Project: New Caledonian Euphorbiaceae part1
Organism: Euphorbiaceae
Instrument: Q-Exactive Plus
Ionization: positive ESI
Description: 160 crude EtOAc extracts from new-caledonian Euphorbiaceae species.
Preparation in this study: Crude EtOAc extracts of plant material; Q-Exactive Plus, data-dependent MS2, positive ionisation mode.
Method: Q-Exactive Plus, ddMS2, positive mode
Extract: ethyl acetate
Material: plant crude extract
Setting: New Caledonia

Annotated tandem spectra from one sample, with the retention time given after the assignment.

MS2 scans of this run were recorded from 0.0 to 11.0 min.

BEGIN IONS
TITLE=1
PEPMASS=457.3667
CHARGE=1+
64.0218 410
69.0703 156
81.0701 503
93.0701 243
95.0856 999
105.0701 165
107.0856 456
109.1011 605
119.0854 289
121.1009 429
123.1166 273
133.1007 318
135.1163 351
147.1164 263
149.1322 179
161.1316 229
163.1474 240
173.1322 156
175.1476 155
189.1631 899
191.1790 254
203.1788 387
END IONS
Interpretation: Tentative: Ursolic acid (C30H48O3, [M+H]+), CC1CCC2(C(=O)O)CCC3(C)C(=CCC4C5(C)CCC(O)C(C)(C)C5CCC43C)C2C1C, or a close isomer. Compound class: Prenol lipids. Observed at 7.6 min.
Annotated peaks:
  203.1788: C15H23+
  191.1790: C14H23+
  189.1631: C14H21+
  175.1476: C13H19+
  173.1322: C13H17+
  163.1474: C12H19+
  161.1316: C12H17+
  149.1322: C11H17+
  119.0854: C9H11+
  109.1011: C8H13+
  107.0856: C8H11+
  105.0701: C8H9+
  95.0856: C7H11+
  93.0701: C7H9+
  81.0701: C6H9+
  69.0703: C5H9+

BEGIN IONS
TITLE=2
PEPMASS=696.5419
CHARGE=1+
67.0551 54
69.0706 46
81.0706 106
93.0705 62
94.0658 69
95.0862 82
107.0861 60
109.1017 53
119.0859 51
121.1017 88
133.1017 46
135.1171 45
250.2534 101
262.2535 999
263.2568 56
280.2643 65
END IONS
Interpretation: [M+H]+ of C40H73NO8. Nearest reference: HexCer 18:2;O2/16:1; the fit is partial. Observed at 8.9 min.
Annotated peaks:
  280.2643: C18H34NO+
  262.2535: C18H32N+
  250.2534: C17H32N+
  119.0859: C9H11+
  109.1017: C8H13+
  107.0861: C8H11+
  95.0862: C7H11+
  94.0658: C6H8N+
  93.0705: C7H9+

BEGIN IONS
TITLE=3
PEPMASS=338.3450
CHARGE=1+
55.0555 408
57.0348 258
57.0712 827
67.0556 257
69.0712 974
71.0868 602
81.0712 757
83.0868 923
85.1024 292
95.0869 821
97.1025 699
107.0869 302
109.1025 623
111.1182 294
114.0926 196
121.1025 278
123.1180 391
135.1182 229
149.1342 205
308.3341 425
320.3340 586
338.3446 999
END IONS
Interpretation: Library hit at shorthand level: FA 22:1 amide | C22H43NO | [M+H]+. Belongs to fatty acid amide. Observed at 8.5 min.
Annotated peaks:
  338.3446: C22H44NO+ precursor
  149.1342: C11H17+ (loss of C11H27NO)
  114.0926: C6H12NO+
  111.1182: C8H15+
  109.1025: C8H13+
  107.0869: C8H11+
  97.1025: C7H13+
  95.0869: C7H11+
  85.1024: C6H13+
  83.0868: C6H11+
  81.0712: C6H9+
  71.0868: C5H11+
  69.0712: C5H9+
  67.0556: C5H7+
  57.0712: C4H9+
  57.0348: C3H5O+
  55.0555: C4H7+

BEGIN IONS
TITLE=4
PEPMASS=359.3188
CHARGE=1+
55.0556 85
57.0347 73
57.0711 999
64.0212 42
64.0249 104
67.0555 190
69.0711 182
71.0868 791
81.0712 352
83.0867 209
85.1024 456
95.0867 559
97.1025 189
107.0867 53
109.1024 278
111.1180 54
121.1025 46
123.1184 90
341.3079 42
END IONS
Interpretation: Lipid MG 18:0 (C21H42O4, [M+H]+), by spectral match. Observed at 7.3 min.
Annotated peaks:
  341.3079: C21H41O3+ (loss of H2O)
  111.1180: C8H15+
  109.1024: C8H13+
  107.0867: C8H11+
  97.1025: C7H13+
  95.0867: C7H11+
  85.1024: C6H13+
  83.0867: C6H11+
  81.0712: C6H9+
  71.0868: C5H11+
  69.0711: C5H9+
  67.0555: C5H7+
  57.0711: C4H9+
  57.0347: C3H5O+
  55.0556: C4H7+

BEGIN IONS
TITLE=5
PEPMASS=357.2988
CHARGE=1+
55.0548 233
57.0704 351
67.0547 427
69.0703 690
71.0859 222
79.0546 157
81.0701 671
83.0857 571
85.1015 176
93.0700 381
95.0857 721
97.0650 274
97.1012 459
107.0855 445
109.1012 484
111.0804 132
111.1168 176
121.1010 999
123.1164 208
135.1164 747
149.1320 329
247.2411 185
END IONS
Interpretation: [M+H]+ of MG 18:1, C21H40O4; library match, given at the level the spectrum supports. Compound class: monoacylglycerol. Observed at 7.5 min.
Annotated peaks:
  247.2411: C18H31+ (loss of C3H10O4)
  149.1320: C11H17+
  111.1168: C8H15+
  111.0804: C7H11O+
  109.1012: C8H13+
  107.0855: C8H11+
  97.1012: C7H13+
  97.0650: C6H9O+
  95.0857: C7H11+
  93.0700: C7H9+
  85.1015: C6H13+
  83.0857: C6H11+
  81.0701: C6H9+
  79.0546: C6H7+
  71.0859: C5H11+
  69.0703: C5H9+
  67.0547: C5H7+
  57.0704: C4H9+
  55.0548: C4H7+

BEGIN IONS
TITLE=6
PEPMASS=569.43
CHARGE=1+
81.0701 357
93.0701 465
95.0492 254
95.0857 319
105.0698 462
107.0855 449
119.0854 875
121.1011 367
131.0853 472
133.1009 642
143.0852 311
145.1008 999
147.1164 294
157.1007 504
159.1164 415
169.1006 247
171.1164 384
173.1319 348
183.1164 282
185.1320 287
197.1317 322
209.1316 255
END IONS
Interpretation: Level 3: C40H56O2 | [M+H]+ | Zeaxanthin or isomer | CC(C=CC=C(C)C=CC1=C(C)CC(O)CC1(C)C)=CC=CC=C(C)C=CC=C(C)C=CC1=C(C)CC(O)CC1(C)C. Class: Prenol lipids. Observed at 8.1 min.
Annotated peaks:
  209.1316: C16H17+
  197.1317: C15H17+
  185.1320: C14H17+
  183.1164: C14H15+
  173.1319: C13H17+
  171.1164: C13H15+
  169.1006: C13H13+
  157.1007: C12H13+
  143.0852: C11H11+
  131.0853: C10H11+
  119.0854: C9H11+
  107.0855: C8H11+
  105.0698: C8H9+
  95.0857: C7H11+
  93.0701: C7H9+

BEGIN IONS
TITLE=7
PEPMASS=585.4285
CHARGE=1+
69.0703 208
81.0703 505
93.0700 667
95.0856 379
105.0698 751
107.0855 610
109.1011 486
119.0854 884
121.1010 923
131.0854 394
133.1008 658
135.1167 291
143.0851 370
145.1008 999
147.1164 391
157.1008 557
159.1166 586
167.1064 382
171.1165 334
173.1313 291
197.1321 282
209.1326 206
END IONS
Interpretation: Level 3: C40H56O3 | [M+H]+ | Antheraxanthin or isomer | CC(C=CC=C(C)C=CC1=C(C)CC(O)CC1(C)C)=CC=CC=C(C)C=CC=C(C)C=CC12OC1(C)CC(O)CC2(C)C. (Prenol lipids). Observed at 8.1 min.
Annotated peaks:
  209.1326: C16H17+
  197.1321: C15H17+
  173.1313: C13H17+
  171.1165: C13H15+
  157.1008: C12H13+
  143.0851: C11H11+
  131.0854: C10H11+
  119.0854: C9H11+
  109.1011: C8H13+
  107.0855: C8H11+
  105.0698: C8H9+
  95.0856: C7H11+
  93.0700: C7H9+

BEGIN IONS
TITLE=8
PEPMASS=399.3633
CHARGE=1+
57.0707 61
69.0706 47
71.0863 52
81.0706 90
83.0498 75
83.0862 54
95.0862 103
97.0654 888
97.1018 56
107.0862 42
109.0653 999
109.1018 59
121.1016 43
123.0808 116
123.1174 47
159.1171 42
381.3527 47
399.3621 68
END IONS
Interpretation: [M+H]+ of Brassicasterol (C28H46O); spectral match. CC(C)C(C)C=CC(C)C1CCC2C3CC=C4CC(O)CCC4(C)C3CCC12C. Observed at 9.6 min.
Annotated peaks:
  399.3621: C28H47O+ precursor
  381.3527: C28H45+ (loss of H2O)
  123.0808: C8H11O+
  109.0653: C7H9O+
  107.0862: C8H11+
  97.1018: C7H13+ (*C=CC(C)C(C)C)
  97.0654: C6H9O+
  95.0862: C7H11+
  83.0498: C5H7O+
  81.0706: C6H9+
  71.0863: C5H11+ (*C(C)C(C)C)

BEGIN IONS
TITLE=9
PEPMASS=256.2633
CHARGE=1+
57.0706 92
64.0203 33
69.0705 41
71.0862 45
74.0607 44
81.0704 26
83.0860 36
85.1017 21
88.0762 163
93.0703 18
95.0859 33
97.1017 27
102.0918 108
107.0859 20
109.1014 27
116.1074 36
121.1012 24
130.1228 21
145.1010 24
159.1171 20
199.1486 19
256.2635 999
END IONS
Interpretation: Formula C16H33NO, ion [M+H]+. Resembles Palmitamide (CCCCCCCCCCCCCCCC(N)=O) but not peak for peak; possibly an isomer. Branching and double-bond position are not determined by this spectrum. Observed at 7.2 min.
Annotated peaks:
  256.2635: C16H34NO+ precursor
  130.1228: C7H16NO+ (loss of C9H18)
  116.1074: C6H14NO+ (loss of C10H20)
  109.1014: C8H13+ (loss of C8H21NO)
  107.0859: C8H11+ (loss of C8H23NO)
  102.0918: C5H12NO+ (loss of C11H22)
  97.1017: C7H13+ (loss of C9H21NO)
  95.0859: C7H11+ (loss of C9H23NO)
  93.0703: C7H9+ (loss of C9H25NO)
  88.0762: C4H10NO+ (loss of C12H24)
  85.1017: C6H13+ (loss of C10H21NO)
  83.0860: C6H11+ (loss of C10H23NO)
  81.0704: C6H9+ (loss of C10H25NO)
  74.0607: C3H8NO+ (loss of C13H26)
  71.0862: C5H11+ (loss of C11H23NO)
  69.0705: C5H9+ (loss of C11H25NO)
  57.0706: C4H9+ (loss of C12H25NO)

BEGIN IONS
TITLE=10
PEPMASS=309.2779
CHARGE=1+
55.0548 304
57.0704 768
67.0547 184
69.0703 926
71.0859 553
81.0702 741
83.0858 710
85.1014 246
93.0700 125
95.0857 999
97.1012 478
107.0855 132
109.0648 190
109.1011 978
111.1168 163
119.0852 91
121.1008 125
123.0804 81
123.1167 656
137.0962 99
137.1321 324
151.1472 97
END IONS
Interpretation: [M+H]+ of C20H36O2. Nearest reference: FA 20:2; the fit is partial. Compound class: fatty acid. Observed at 7.9 min.
Annotated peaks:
  151.1472: C11H19+ (loss of C9H18O2)
  137.1321: C10H17+ (loss of C10H20O2)
  137.0962: C9H13O+ (loss of C11H24O)
  123.0804: C8H11O+ (loss of C12H26O)
  119.0852: C9H11+ (loss of C11H26O2)
  111.1168: C8H15+ (loss of C12H22O2)
  109.1011: C8H13+
  109.0648: C7H9O+
  107.0855: C8H11+
  97.1012: C7H13+
  95.0857: C7H11+
  93.0700: C7H9+
  85.1014: C6H13+
  83.0858: C6H11+
  81.0702: C6H9+
  67.0547: C5H7+

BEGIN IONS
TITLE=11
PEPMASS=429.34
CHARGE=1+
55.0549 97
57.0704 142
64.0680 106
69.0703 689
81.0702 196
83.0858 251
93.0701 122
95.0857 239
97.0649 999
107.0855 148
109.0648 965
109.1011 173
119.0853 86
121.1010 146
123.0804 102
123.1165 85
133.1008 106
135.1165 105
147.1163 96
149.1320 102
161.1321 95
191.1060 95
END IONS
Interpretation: Tentative: Ergosterol peroxide (C28H44O3, [M+H]+), CC(C)C(C)C=CC(C)C1CCC2C1(C)CCC1C23C=CC2(CC(O)CCC12C)OO3, or a close isomer. Belongs to Lipids and lipid-like molecules / Steroids and steroid derivatives. Observed at 7.6 min.
Annotated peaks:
  191.1060: C12H15O2+
  161.1321: C12H17+
  149.1320: C11H17+
  119.0853: C9H11+
  109.1011: C8H13+
  107.0855: C8H11+
  97.0649: C6H9O+
  95.0857: C7H11+
  93.0701: C7H9+
  83.0858: C6H11+
  81.0702: C6H9+
  69.0703: C5H9+
  57.0704: C4H9+
  55.0549: C4H7+

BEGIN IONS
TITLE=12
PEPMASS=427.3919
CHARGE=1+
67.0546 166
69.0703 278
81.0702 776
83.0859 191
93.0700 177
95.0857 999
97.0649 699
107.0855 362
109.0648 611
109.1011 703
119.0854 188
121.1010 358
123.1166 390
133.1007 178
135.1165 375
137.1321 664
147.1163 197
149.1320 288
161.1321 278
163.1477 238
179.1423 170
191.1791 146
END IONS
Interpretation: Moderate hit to lanosterol, CC(C)=CCCC(C)C1CCC2(C)C3=C(CCC12C)C1(C)CCC(O)C(C)(C)C1CC3; C30H50O as [M+H]+. The formula is firmer than the structure. Belongs to Lipids and lipid-like molecules / Prenol lipids. Observed at 7.9 min.
Annotated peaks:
  191.1791: C14H23+
  161.1321: C12H17+
  149.1320: C11H17+
  137.1321: C10H17+
  109.1011: C8H13+
  107.0855: C8H11+
  95.0857: C7H11+
  93.0700: C7H9+
  81.0702: C6H9+
  69.0703: C5H9+

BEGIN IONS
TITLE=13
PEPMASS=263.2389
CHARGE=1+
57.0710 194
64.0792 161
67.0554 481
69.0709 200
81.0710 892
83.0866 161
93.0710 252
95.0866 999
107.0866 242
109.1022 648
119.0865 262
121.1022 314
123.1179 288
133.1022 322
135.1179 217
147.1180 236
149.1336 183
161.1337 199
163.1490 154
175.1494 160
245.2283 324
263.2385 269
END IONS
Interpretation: Neutral formula C18H30O ([M+H]+); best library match 2,4,6-Tri-tert-butylphenol, SMILES CC(C)(C)c1cc(C(C)(C)C)c(O)c(C(C)(C)C)c1. Compound class: Benzenoids > Benzene and substituted derivatives. Observed at 7.4 min.
Annotated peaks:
  263.2385: C18H31O+ precursor
  245.2283: C18H29+ (loss of H2O)
  175.1494: C13H19+ (loss of C5H12O)
  163.1490: C12H19+ (loss of C6H12O)
  161.1337: C12H17+ (loss of C6H14O)
  149.1336: C11H17+ (loss of C7H14O)
  119.0865: C9H11+ (loss of C9H20O)
  109.1022: C8H13+ (loss of C10H18O)
  107.0866: C8H11+ (loss of C10H20O)
  95.0866: C7H11+ (loss of C11H20O)
  93.0710: C7H9+ (loss of C11H22O)
  83.0866: C6H11+ (loss of C12H20O)
  81.0710: C6H9+ (loss of C12H22O)
  69.0709: C5H9+ (loss of C13H22O)
  67.0554: C5H7+ (loss of C13H24O)
  57.0710: C4H9+

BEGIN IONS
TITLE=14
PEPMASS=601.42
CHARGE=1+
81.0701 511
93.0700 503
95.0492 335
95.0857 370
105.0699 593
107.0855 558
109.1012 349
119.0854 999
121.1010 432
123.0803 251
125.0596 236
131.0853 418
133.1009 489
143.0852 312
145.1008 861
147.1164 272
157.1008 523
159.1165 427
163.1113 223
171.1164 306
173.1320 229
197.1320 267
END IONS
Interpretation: C40H56O4, [M+H]+: Nostoxanthin or an isomer (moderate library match). CC(C=CC=C(C)C=CC1=C(C)CC(O)C(O)C1(C)C)=CC=CC=C(C)C=CC=C(C)C=CC1=C(C)CC(O)C(O)C1(C)C. Class: Lipids and lipid-like molecules / Prenol lipids. Observed at 7.9 min.
Annotated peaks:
  197.1320: C15H17+
  173.1320: C13H17+
  171.1164: C13H15+
  157.1008: C12H13+
  143.0852: C11H11+
  131.0853: C10H11+
  119.0854: C9H11+
  109.1012: C8H13+
  107.0855: C8H11+
  105.0699: C8H9+
  95.0857: C7H11+
  93.0700: C7H9+

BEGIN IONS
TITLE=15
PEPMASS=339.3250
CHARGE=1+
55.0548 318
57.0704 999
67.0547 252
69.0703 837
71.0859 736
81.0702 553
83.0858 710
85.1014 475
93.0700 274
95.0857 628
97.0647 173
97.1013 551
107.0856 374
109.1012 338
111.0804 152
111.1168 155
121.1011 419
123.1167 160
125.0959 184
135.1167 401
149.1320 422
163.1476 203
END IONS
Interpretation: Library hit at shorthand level: FA 22:1 | C22H42O2 | [M+H]+. (fatty acid). Observed at 7.6 min.
Annotated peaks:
  163.1476: C12H19+ (loss of C10H24O2)
  149.1320: C11H17+ (loss of C11H26O2)
  125.0959: C8H13O+
  111.1168: C8H15+
  111.0804: C7H11O+
  109.1012: C8H13+
  107.0856: C8H11+
  97.1013: C7H13+
  97.0647: C6H9O+
  95.0857: C7H11+
  93.0700: C7H9+
  85.1014: C6H13+
  83.0858: C6H11+
  81.0702: C6H9+
  71.0859: C5H11+
  69.0703: C5H9+
  67.0547: C5H7+
  57.0704: C4H9+
  55.0548: C4H7+

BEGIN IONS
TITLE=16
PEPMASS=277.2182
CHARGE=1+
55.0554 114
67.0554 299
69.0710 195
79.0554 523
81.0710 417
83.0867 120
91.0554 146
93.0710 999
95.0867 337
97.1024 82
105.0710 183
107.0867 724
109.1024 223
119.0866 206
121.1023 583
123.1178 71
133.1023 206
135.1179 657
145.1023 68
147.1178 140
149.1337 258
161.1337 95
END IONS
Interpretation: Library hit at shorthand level: FA 18:3;O | C18H30O3 | [M+H-H2O]+. Observed at 7.4 min.
Annotated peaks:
  161.1337: C12H17+ (loss of C6H12O2)
  149.1337: C11H17+ (loss of C7H12O2)
  119.0866: C9H11+ (loss of C9H18O2)
  109.1024: C8H13+ (loss of C10H16O2)
  107.0867: C8H11+ (loss of C10H18O2)
  105.0710: C8H9+ (loss of C10H20O2)
  97.1024: C7H13+ (loss of C11H16O2)
  95.0867: C7H11+ (loss of C11H18O2)
  93.0710: C7H9+ (loss of C11H20O2)
  91.0554: C7H7+ (loss of C11H22O2)
  83.0867: C6H11+ (loss of C12H18O2)
  81.0710: C6H9+ (loss of C12H20O2)
  79.0554: C6H7+ (loss of C12H22O2)
  69.0710: C5H9+
  67.0554: C5H7+
  55.0554: C4H7+
